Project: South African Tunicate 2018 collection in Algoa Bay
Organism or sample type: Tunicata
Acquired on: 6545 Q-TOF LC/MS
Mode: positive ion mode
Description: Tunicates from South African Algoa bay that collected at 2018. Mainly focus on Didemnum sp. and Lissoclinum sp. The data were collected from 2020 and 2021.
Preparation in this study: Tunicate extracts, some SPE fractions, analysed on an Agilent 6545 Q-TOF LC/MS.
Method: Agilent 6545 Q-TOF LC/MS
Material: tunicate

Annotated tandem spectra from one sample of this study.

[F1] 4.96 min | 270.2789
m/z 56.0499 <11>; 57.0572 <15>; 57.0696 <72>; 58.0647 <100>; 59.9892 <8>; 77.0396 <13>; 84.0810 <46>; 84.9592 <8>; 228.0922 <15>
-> Composition C17H36NO+; not identified further. (p = 1.00).
Annotated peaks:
56.0499 C3H6N+
57.0696 C4H9+
58.0647 C3H8N+
84.0810 C5H10N+ (loss of C12H26O)

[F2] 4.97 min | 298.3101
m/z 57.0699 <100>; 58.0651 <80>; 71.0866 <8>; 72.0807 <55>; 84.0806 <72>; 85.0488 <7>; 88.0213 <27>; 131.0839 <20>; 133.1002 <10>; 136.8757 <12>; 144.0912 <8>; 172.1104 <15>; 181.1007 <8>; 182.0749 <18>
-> Composition C19H40NO+; not identified further. (p = 0.99).
Chance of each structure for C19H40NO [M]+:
dimethyl-(oxiran-2-ylmethyl)-tetradecylazanium, CCCCCCCCCCCCCC[N+](C)(C)CC1CO1 0.13
something else 0.87
Annotated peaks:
57.0699 C4H9+
58.0651 C3H8N+
72.0807 C4H10N+
84.0806 C5H10N+

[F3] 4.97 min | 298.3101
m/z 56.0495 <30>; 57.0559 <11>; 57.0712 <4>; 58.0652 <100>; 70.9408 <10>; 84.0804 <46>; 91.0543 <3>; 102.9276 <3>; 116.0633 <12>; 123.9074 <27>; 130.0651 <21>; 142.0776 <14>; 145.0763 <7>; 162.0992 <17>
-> Composition C19H40NO+; not identified further. (p = 0.99).
Annotated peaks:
56.0495 C3H6N+
58.0652 C3H8N+
84.0804 C5H10N+
